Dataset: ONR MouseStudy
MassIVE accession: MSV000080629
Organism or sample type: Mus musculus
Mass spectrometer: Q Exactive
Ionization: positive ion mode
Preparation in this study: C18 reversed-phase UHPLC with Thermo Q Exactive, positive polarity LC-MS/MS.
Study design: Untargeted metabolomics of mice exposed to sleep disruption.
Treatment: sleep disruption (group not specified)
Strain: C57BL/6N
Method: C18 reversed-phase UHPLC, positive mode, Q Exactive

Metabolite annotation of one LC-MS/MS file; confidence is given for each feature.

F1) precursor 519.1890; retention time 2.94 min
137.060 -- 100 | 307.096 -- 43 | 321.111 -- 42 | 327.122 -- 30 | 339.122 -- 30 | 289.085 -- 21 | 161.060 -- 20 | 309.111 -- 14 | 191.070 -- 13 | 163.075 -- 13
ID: The ion is C26H31O11+.
Peak assignments: 137.060 = C8H9O2+; 161.060 = C10H9O2+; 163.075 = C10H11O2+; 191.070 = C11H11O3+; 307.096 = C19H15O4+; 309.111 = C19H17O4+; 321.111 = C20H17O4+ (loss of C6H14O7); 327.122 = C19H19O5+ (loss of C7H12O6); 339.122 = C20H19O5+ (loss of C6H12O6)

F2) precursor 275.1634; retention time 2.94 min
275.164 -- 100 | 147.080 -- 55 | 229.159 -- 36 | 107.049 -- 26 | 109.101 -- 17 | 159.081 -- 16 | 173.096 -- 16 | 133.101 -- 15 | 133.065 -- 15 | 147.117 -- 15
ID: The ion is C17H23O3+.
Peak assignments: 107.049 = C7H7O+ (loss of C10H16O2); 109.101 = C8H13+ (loss of C9H10O3); 133.065 = C9H9O+ (loss of C8H14O2); 133.101 = C10H13+ (loss of C7H10O3); 147.080 = C10H11O+ (loss of C7H12O2); 147.117 = C11H15+ (loss of C6H8O3); 159.081 = C11H11O+ (loss of C6H12O2); 173.096 = C12H13O+ (loss of C5H10O2); 229.159 = C16H21O+ (loss of CH2O2); 275.164 = precursor

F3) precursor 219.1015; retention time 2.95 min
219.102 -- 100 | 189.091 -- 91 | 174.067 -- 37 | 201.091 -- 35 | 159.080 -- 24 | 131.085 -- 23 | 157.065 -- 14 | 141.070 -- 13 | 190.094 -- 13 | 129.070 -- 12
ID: The ion is C13H15O3+.
Peak assignments: 129.070 = C10H9+ (loss of C3H6O3); 131.085 = C10H11+ (loss of C3H4O3); 141.070 = C11H9+ (loss of C2H6O3); 157.065 = C11H9O+ (loss of C2H6O2); 159.080 = C11H11O+ (loss of C2H4O2); 174.067 = C11H10O2+•; 189.091 = C12H13O2+ (loss of CH2O); 201.091 = C13H13O2+ (loss of H2O); 219.102 = precursor

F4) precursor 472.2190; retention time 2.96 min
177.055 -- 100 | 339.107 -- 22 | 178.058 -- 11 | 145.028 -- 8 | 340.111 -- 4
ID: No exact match. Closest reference: Grandidentoside, O=C(C=Cc1ccc(O)c(O)c1)OC1C(OC2CCCCC2O)OC(CO)C(O)C1O ([M+NH4]+ 458.2021), shifted by +14.0157 (+CH2). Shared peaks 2, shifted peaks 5. Ion C22H34NO10+, neutral C22H30O10. Most simply one more CH2 (methylated form or homolog), position undetermined. The link is tentative.
Peak assignments: 145.028 = C9H5O2+; 177.055 = C10H9O3+; 339.107 = C16H19O8+ (loss of C6H15NO2)

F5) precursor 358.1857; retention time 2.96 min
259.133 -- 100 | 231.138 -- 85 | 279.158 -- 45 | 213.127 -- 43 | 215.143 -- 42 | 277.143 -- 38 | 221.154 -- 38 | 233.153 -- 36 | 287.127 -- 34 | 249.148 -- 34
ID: C17H28NO7+; most likely C17H24O7 as [M+NH4]+. No structure assigned.
Peak assignments: 213.127 = C15H17O+ (loss of C2H11NO6); 215.143 = C15H19O+ (loss of C2H9NO6); 221.154 = C14H21O2+ (loss of C3H7NO5); 231.138 = C15H19O2+ (loss of C2H9NO5); 233.153 = C15H21O2+ (loss of C2H7NO5); 249.148 = C15H21O3+ (loss of C2H7NO4); 259.133 = C16H19O3+ (loss of CH9NO4); 277.143 = C16H21O4+ (loss of CH7NO3); 279.158 = C16H23O4+ (loss of CH5NO3); 287.127 = C17H19O4+ (loss of H9NO3)

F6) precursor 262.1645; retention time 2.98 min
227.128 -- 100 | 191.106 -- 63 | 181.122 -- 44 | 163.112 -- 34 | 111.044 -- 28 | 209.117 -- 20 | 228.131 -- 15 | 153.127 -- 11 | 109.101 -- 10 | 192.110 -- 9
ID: C12H24NO5+; most likely C12H20O5 as [M+NH4]+. No structure assigned.
Peak assignments: 109.101 = C8H13+ (loss of C4H11NO5); 111.044 = C6H7O2+ (loss of C6H17NO3); 153.127 = C10H17O+ (loss of C2H7NO4); 163.112 = C11H15O+ (loss of CH9NO4); 181.122 = C11H17O2+ (loss of CH7NO3); 191.106 = C12H15O2+ (loss of H9NO3); 209.117 = C12H17O3+ (loss of 2 H2O + NH3); 227.128 = C12H19O4+ (loss of H2O + NH3)
Possible structures for C12H20O5 [M+NH4]+ (probability): 4-Oxododecanedioic acid, O=C(O)CCCCCCCC(=O)CCC(=O)O, p=30%; 6-Oxododecanedioic acid, O=C(O)CCCCCC(=O)CCCCC(=O)O, p=4%; other, p=66%

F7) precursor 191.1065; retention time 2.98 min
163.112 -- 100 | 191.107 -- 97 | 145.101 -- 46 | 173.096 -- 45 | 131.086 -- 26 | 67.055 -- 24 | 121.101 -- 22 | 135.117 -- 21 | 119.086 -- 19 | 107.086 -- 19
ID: The ion is C12H15O2+. Possibly formed in the source.
Peak assignments: 67.055 = C5H7+ (loss of C7H8O2); 107.086 = C8H11+ (loss of C4H4O2); 119.086 = C9H11+ (loss of C3H4O2); 121.101 = C9H13+ (loss of C3H2O2); 131.086 = C10H11+ (loss of C2H4O2); 135.117 = C10H15+ (loss of C2O2); 145.101 = C11H13+ (loss of CH2O2); 163.112 = C11H15O+ (loss of CO); 173.096 = C12H13O+ (loss of H2O); 191.107 = precursor

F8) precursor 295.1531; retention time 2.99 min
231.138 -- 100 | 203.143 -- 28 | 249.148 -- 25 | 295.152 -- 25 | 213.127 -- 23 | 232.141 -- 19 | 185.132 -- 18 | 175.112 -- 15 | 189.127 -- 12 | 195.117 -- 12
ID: The ion is best explained as C16H23O5+.
Peak assignments: 175.112 = C12H15O+ (loss of C4H8O4); 185.132 = C14H17+ (loss of C2H6O5); 189.127 = C13H17O+ (loss of C3H6O4); 195.117 = C15H15+ (loss of CH8O5); 203.143 = C14H19O+ (loss of C2H4O4); 213.127 = C15H17O+ (loss of CH6O4); 231.138 = C15H19O2+ (loss of CH2O2 + H2O); 249.148 = C15H21O3+ (loss of CH2O2); 295.152 = precursor

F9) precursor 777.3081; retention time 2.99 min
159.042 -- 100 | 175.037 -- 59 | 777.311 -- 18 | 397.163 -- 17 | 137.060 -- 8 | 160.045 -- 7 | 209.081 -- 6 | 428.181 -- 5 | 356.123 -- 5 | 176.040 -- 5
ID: Unassigned.

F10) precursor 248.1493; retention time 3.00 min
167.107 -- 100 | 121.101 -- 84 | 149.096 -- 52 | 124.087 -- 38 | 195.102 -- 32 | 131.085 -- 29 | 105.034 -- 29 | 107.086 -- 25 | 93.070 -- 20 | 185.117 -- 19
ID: C11H22NO5+; most likely C11H18O5 as [M+NH4]+. No structure assigned.
Peak assignments: 93.070 = C7H9+ (loss of C4H13NO5); 105.034 = C7H5O+ (loss of C4H17NO4); 107.086 = C8H11+ (loss of C3H11NO5); 121.101 = C9H13+ (loss of C2H9NO5); 131.085 = C10H11+ (loss of CH11NO5); 149.096 = C10H13O+ (loss of CH9NO4); 167.107 = C10H15O2+ (loss of CH7NO3); 185.117 = C10H17O3+ (loss of CH5NO2); 195.102 = C11H15O3+ (loss of 2 H2O + NH3)

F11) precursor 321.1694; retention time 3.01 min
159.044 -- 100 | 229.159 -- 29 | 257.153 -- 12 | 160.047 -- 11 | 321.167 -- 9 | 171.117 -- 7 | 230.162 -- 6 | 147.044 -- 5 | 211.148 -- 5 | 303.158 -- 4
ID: C18H25O5+; most likely C18H24O5 as [M+H]+. No structure assigned.
Peak assignments: 147.044 = C9H7O2+ (loss of C9H18O3); 159.044 = C10H7O2+ (loss of C8H18O3); 171.117 = C13H15+ (loss of C5H10O5); 211.148 = C16H19+ (loss of C2H6O5); 229.159 = C16H21O+ (loss of C2H4O4); 257.153 = C17H21O2+ (loss of CH2O2 + H2O); 303.158 = C18H23O4+ (loss of H2O); 321.167 = precursor

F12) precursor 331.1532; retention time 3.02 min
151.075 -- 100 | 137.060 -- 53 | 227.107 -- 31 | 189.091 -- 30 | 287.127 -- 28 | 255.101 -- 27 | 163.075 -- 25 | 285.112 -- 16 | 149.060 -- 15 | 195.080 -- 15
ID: The ion is C19H23O5+.
Peak assignments: 137.060 = C8H9O2+ (loss of C11H14O3); 149.060 = C9H9O2+ (loss of C10H14O3); 151.075 = C9H11O2+ (loss of C10H12O3); 163.075 = C10H11O2+ (loss of C9H12O3); 189.091 = C12H13O2+ (loss of C7H10O3); 195.080 = C14H11O+ (loss of C5H12O4); 227.107 = C15H15O2+ (loss of C4H8O3); 255.101 = C16H15O3+ (loss of C3H8O2); 285.112 = C17H17O4+ (loss of C2H6O); 287.127 = C17H19O4+ (loss of C2H4O)
